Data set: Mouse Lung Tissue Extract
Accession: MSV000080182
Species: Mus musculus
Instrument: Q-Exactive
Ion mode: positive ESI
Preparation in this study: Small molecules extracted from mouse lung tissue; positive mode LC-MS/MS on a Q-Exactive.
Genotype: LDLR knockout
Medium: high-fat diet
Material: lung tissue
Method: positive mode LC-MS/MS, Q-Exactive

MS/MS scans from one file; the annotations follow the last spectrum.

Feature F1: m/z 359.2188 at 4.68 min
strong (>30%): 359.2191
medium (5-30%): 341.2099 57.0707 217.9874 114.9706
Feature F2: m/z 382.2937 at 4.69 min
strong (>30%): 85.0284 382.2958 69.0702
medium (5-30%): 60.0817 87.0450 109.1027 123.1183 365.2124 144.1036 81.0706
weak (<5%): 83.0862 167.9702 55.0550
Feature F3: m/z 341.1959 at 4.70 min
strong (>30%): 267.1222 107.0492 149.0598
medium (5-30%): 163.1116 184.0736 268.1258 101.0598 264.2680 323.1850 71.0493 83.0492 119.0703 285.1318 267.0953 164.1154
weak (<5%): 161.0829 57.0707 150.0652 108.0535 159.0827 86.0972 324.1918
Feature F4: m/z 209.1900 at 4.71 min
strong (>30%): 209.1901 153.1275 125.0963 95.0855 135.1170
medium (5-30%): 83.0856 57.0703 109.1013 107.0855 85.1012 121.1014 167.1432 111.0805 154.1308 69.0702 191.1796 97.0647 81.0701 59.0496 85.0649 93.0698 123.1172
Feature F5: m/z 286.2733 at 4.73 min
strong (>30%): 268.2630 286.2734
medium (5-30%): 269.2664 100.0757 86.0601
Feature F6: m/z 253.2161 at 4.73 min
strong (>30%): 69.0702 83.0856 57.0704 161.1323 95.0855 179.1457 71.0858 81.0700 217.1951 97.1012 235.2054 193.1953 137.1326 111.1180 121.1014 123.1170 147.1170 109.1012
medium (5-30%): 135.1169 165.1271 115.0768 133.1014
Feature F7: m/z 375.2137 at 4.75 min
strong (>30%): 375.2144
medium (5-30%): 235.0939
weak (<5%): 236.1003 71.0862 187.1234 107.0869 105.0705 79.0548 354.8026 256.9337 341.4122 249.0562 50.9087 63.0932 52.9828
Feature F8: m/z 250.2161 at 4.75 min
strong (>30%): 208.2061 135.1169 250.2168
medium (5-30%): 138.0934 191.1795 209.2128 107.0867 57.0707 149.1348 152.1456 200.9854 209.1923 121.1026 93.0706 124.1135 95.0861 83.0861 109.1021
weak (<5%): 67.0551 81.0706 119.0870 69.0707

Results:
F1 (359.2188): Ion formula C20H32NaO4+; adduct and structure open.
Fragment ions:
  57.0707 C4H9+
  341.2099 C20H30NaO3+ loss of H2O
  359.2191 C20H32NaO4+ (precursor)
F2 (382.2937): Ion formula C22H40NO4+; adduct and structure open. Estimated probability 1.00.
Fragment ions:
  60.0817 C3H10N+
  69.0702 C5H9+
  81.0706 C6H9+
  83.0862 C6H11+
  85.0284 C4H5O2+
  87.0450 C4H7O2+
  382.2958 C22H40NO4+ (precursor)
F3 (341.1959): C18H29O6+; most likely C18H28O6 as [M+H]+. No structure assigned. Likely class: Benzene and substituted derivatives. Estimated probability 0.97.
Chance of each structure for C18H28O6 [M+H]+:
  CC(C)(C)c1cc(CCC(=O)OCC(CO)(CO)CO)ccc1O (in silico): 21%
  something else: 79%
Fragment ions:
  57.0707 C4H9+
  71.0493 C4H7O+
  83.0492 C5H7O+
  101.0598 C5H9O2+
  107.0492 C7H7O+
  119.0703 C5H11O3+
  149.0598 C9H9O2+ loss of C9H20O4
  163.1116 C11H15O+ loss of C7H14O5
  184.0736 C9H12O4+•
  267.1222 C14H19O5+ loss of C4H10O
  285.1318 C14H21O6+ loss of C4H8
  323.1850 C18H27O5+ loss of H2O
F4 (209.1900): Ion formula C14H25O+; adduct and structure open.
Chance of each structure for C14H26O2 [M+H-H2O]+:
  2,4,7,9-Tetramethyl-5-decyne-4,7-diol, CC(C)CC(C)(O)C#CC(C)(O)CC(C)C: 30%
  something else: 70%
Fragment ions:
  57.0703 C4H9+ loss of C10H16O
  59.0496 C3H7O+ loss of C11H18
  69.0702 C5H9+ loss of C9H16O
  81.0701 C6H9+ loss of C8H16O
  83.0856 C6H11+ loss of C8H14O
  85.0649 C5H9O+ loss of C9H16
  85.1012 C6H13+ loss of C8H12O
  93.0698 C7H9+ loss of C7H16O
  95.0855 C7H11+ loss of C7H14O
  97.0647 C6H9O+ loss of C8H16
  107.0855 C8H11+ loss of C6H14O
  109.1013 C8H13+ loss of C6H12O
  111.0805 C7H11O+ loss of C7H14
  121.1014 C9H13+ loss of C5H12O
  123.1172 C9H15+ loss of C5H10O
  125.0963 C8H13O+ loss of C6H12
  135.1170 C10H15+ loss of C4H10O
  153.1275 C10H17O+ loss of C4H8
  167.1432 C11H19O+ loss of C3H6
  191.1796 C14H23+ loss of H2O
  209.1901 C14H25O+ (precursor)
F5 (286.2733): C17H36NO2+; most likely C17H35NO2 as [M+H]+. No structure assigned. Estimated probability 0.88.
Fragment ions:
  86.0601 C4H8NO+
  100.0757 C5H10NO+ loss of C12H26O
  268.2630 C17H34NO+ loss of H2O
  286.2734 C17H36NO2+ (precursor)
F6 (253.2161): Level 3: related to the [M+H-H2O]+ ion of 16-hydroxypalmitic acid, O=C(O)CCCCCCCCCCCCCCCO, with -H2 (-2.0157 Da). 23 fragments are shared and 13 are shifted. That gives C16H29O2+. Treat the relationship as a lead only.
Fragment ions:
  57.0704 C4H9+ loss of C12H20O2
  69.0702 C5H9+ loss of C11H20O2
  71.0858 C5H11+ loss of C11H18O2
  81.0700 C6H9+ loss of C10H20O2
  83.0856 C6H11+ loss of C10H18O2
  95.0855 C7H11+ loss of C9H18O2
  97.1012 C7H13+ loss of C9H16O2
  109.1012 C8H13+ loss of C8H16O2
  111.1180 C8H15+ loss of C8H14O2
  121.1014 C9H13+ loss of C7H16O2
  123.1170 C9H15+ loss of C7H14O2
  133.1014 C10H13+ loss of C6H16O2
  135.1169 C10H15+ loss of C6H14O2
  137.1326 C10H17+ loss of C6H12O2
  165.1271 C11H17O+ loss of C5H12O
  193.1953 C14H25+ loss of C2H4O2
  217.1951 C16H25+ loss of 2 H2O
  235.2054 C16H27O+ loss of H2O
F7 (375.2137): C20H32NaO5+; most likely C20H32O5 as [M+Na]+. No structure assigned. Estimated probability 0.96.
Fragment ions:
  71.0862 C5H11+
  79.0548 C6H7+
  105.0705 C8H9+
  235.0939 C11H16NaO4+ loss of C9H16O
  375.2144 C20H32NaO5+ (precursor)
F8 (250.2161): Ion formula C16H28NO+; adduct and structure open. Estimated probability 0.99.
Fragment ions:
  57.0707 C4H9+ loss of C12H19NO
  67.0551 C5H7+ loss of C11H21NO
  69.0707 C5H9+ loss of C11H19NO
  81.0706 C6H9+ loss of C10H19NO
  83.0861 C6H11+ loss of C10H17NO
  93.0706 C7H9+ loss of C9H19NO
  95.0861 C7H11+ loss of C9H17NO
  107.0867 C8H11+ loss of C8H17NO
  109.1021 C8H13+ loss of C8H15NO
  135.1169 C10H15+ loss of C6H13NO
  191.1795 C14H23+ loss of C2H5NO
  208.2061 C14H26N+ loss of C2H2O
  250.2168 C16H28NO+ (precursor)
